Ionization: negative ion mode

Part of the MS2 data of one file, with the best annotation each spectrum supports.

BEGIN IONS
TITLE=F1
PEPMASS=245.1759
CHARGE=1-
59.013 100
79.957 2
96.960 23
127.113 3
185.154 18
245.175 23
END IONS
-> Ion formula C13H25O4-; adduct and structure open. Estimated probability 1.00.

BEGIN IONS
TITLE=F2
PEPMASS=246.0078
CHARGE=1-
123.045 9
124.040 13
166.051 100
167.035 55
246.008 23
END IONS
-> Fragments: 167.035 C8H7O4-, 166.051 C8H8NO3-, 124.040 C6H6NO2-, 123.045 C7H7O2-. Likely formula C8H9NO6S ([M-H]-, ion C8H8NO6S-). Estimated probability 0.98.

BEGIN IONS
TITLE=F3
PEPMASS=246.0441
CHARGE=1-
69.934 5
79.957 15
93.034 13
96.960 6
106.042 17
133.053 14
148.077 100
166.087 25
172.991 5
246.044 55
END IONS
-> Peaks explained: 166.087 C9H12NO2-, 148.077 C9H10NO-, 96.960 HO4S-, 93.034 C6H5O-. Likely formula C9H13NO5S ([M-H]-, ion C9H12NO5S-). Estimated probability 1.00.
Ranked candidates for C9H13NO5S [M-H]-: CNCC(O)c1ccc(OS(=O)(=O)O)cc1 (in silico), p=0.13; other, p=0.87

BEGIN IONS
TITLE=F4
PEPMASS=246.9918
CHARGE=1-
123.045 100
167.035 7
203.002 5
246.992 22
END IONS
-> Fragment formulas: 203.002 C7H7O5S-, 167.035 C8H7O4-, 123.045 C7H7O2-. Likely formula C8H8O7S ([M-H]-, ion C8H7O7S-). Class: Organic sulfuric acids and derivatives. Estimated probability 1.00.
Ranked candidates for C8H8O7S [M-H]-: 2-[4-hydroxy-3-(sulfooxy)phenyl]acetic acid, O=C(O)Cc1ccc(O)c(OS(=O)(=O)O)c1, p=0.13; Sulfonyloxydihydroxyphenylacetic acid, O=C(O)Cc1ccc(OS(=O)(=O)O)c(O)c1, p=0.09; other, p=0.78

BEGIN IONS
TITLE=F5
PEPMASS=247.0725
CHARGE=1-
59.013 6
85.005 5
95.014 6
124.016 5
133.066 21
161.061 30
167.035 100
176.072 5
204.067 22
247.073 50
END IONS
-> Fragment formulas: 204.067 C11H10NO3-, 167.035 C8H7O4-, 161.061 C10H9O2-. Likely formula C12H12N2O4 ([M-H]-, ion C12H11N2O4-). Estimated probability 0.84.
Ranked candidates for C12H12N2O4 [M-H]-: 4-Hydroxyphenobarbital, CCC1(c2ccc(O)cc2)C(=O)NC(=O)NC1=O, p=0.09; O=C1NC(=O)C(CCO)(c2ccccc2)C(=O)N1, p=0.06; CCC1(c2ccccc2O)C(=O)NC(=O)NC1=O (in silico), p=0.04; other, p=0.81

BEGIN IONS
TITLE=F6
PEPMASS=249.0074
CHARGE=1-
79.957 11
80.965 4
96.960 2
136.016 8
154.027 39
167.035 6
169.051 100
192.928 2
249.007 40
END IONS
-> Peaks explained: 169.051 C8H9O4-, 167.035 C8H7O4-. Likely formula C8H10O7S ([M-H]-, ion C8H9O7S-). Estimated probability 0.95.

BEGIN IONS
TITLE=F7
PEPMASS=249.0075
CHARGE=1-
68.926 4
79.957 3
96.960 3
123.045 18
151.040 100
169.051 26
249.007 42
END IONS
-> Fragment formulas: 169.051 C8H9O4-, 151.040 C8H7O3-, 123.045 C7H7O2-. Likely formula C8H10O7S ([M-H]-, ion C8H9O7S-). Estimated probability 0.98.
Ranked candidates for C8H10O7S [M-H]-: O=S(=O)(O)Oc1cc(C(O)CO)ccc1O (in silico), p=0.13; 3,4-Dihydroxyphenylglycol O-sulfate, O=S(=O)(O)Oc1ccc(C(O)CO)cc1O, p=0.09; other, p=0.78

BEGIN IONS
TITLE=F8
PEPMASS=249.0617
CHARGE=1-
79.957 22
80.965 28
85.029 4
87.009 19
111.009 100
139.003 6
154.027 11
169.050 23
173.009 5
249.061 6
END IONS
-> Main product ions: 173.009 C6H5O6-, 169.050 C8H9O4-, 111.009 C5H3O3-, 87.009 C3H3O3-. Likely formula C9H14O8 ([M-H]-, ion C9H13O8-). Estimated probability 1.00.
Ranked candidates for C9H14O8 [M-H]-: CCC(O)OC(=O)CC(O)(CC(=O)O)C(=O)O, p=0.21; COC(C)OC(=O)CC(O)(CC(=O)O)C(=O)O, p=0.10; O=C(O)CC(O)(CC(=O)OCCCO)C(=O)O (in silico), p=0.09; CC(O)COC(=O)CC(O)(CC(=O)O)C(=O)O (in silico), p=0.04; other, p=0.56

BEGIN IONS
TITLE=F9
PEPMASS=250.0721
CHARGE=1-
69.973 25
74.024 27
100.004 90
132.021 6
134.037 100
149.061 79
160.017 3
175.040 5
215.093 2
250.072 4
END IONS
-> Ion formula C12H12NO5-; adduct and structure open. Estimated probability 1.00.

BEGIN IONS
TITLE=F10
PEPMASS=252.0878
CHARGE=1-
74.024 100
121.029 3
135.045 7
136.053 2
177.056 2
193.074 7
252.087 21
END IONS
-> Ion formula C12H14NO5-; adduct and structure open. Estimated probability 1.00.

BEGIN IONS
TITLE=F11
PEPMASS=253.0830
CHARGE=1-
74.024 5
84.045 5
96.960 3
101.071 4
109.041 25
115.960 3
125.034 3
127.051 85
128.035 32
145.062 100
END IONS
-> Assigned ions: 145.062 C5H9N2O3-, 128.035 C5H6NO3-, 127.051 C5H7N2O2-. Likely formula C11H14N2O5 ([M-H]-, ion C11H13N2O5-). Class: Carboxylic acids and derivatives. Estimated probability 0.95.
Ranked candidates for C11H14N2O5 [M-H]-: 5-amino-2-[[2-(furan-2-yl)acetyl]amino]-5-oxopentanoic acid, NC(=O)CCC(NC(=O)Cc1ccco1)C(=O)O (in silico), p=0.16; NC(CCC(=O)NC1CC(=O)C=CC1=O)C(=O)O (in silico), p=0.03; other, p=0.81

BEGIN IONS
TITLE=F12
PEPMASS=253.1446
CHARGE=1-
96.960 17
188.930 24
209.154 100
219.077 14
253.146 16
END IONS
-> Likely formula C14H22O4 ([M-H]-, ion C14H21O4-). Estimated probability 0.97.
Ranked candidates for C14H22O4 [M-H]-: C=C1C(=O)OC(CCCCCCCC)C1C(=O)O, p=0.36; other, p=0.64

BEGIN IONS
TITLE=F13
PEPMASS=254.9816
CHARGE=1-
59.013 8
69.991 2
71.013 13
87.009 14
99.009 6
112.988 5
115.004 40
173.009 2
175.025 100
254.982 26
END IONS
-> Assigned ions: 175.025 C6H7O6-, 115.004 C4H3O4-, 87.009 C3H3O3-, 71.013 C3H3O2-. Likely formula C6H8O9S ([M-H]-, ion C6H7O9S-). Estimated probability 0.99.
Ranked candidates for C6H8O9S [M-H]-: ascorbic acid 2-sulfate, O=C1OC(C(O)CO)C(O)=C1OS(=O)(=O)O, p=0.17; Ascorbic acid 3-sulfate, O=C1OC(C(O)CO)C(OS(=O)(=O)O)=C1O, p=0.13; other, p=0.70

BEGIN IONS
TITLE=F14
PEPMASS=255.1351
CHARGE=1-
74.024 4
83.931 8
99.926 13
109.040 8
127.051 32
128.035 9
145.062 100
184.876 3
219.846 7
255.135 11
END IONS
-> Assigned ions: 145.062 C5H9N2O3-, 128.035 C5H6NO3-, 127.051 C5H7N2O2-, 109.040 C5H5N2O-. Likely formula C12H20N2O4 ([M-H]-, ion C12H19N2O4-). Estimated probability 0.96.
Ranked candidates for C12H20N2O4 [M-H]-: 5-amino-2-(hept-3-enoylamino)-5-oxopentanoic acid, CCCC=CCC(=O)NC(CCC(N)=O)C(=O)O (in silico), p=0.14; N(2)-[(2E)-3-methylhex-2-enoyl]-glutamine, CCCC(C)=CC(=O)NC(CCC(N)=O)C(=O)O, p=0.11; other, p=0.75

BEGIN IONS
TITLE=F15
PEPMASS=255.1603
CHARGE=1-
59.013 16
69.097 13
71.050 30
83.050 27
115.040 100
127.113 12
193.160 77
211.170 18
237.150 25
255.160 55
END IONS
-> Likely formula C14H24O4 ([M-H]-, ion C14H23O4-). Estimated probability 0.98.

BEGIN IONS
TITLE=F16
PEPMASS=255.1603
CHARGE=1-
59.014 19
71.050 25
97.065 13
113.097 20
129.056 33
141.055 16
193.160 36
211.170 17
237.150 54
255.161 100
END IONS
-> Peaks explained: 237.150 C14H21O3-, 193.160 C13H21O-, 129.056 C6H9O3-. Likely formula C14H24O4 ([M-H]-, ion C14H23O4-). Estimated probability 0.98.

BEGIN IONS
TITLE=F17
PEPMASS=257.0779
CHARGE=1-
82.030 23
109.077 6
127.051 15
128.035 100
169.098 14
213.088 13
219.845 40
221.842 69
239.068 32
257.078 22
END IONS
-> Main product ions: 239.068 C10H11N2O5-, 128.035 C5H6NO3-. Ion formula C10H13N2O6-; adduct and structure open. Estimated probability 1.00.

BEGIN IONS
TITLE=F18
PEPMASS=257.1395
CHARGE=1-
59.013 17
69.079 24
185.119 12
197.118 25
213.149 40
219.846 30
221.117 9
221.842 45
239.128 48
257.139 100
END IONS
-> Main product ions: 239.128 C13H19O4-, 213.149 C12H21O3-, 197.118 C11H17O3-. Ion formula C13H21O5-; adduct and structure open. Estimated probability 1.00.

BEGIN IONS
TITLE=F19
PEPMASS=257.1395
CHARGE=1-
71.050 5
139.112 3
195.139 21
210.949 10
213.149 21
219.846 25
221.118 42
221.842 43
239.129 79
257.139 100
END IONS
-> Likely formula C13H22O5 ([M-H]-, ion C13H21O5-). Estimated probability 1.00.
Ranked candidates for C13H22O5 [M-H]-: O=C(O)CCCCCCCCC(=O)CCC(=O)O (in silico), p=0.11; 7-oxotridecanedioic acid, O=C(O)CCCCCC(=O)CCCCCC(=O)O, p=0.04; 6-oxotridecanedioic acid, O=C(O)CCCCCCC(=O)CCCCC(=O)O, p=0.04; other, p=0.81

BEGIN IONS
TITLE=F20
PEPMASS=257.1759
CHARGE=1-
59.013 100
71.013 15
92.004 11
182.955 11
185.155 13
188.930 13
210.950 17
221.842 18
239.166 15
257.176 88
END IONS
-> Peaks explained: 71.013 C3H3O2-, 59.013 C2H3O2-. Ion formula C14H25O4-; adduct and structure open. Estimated probability 1.00.
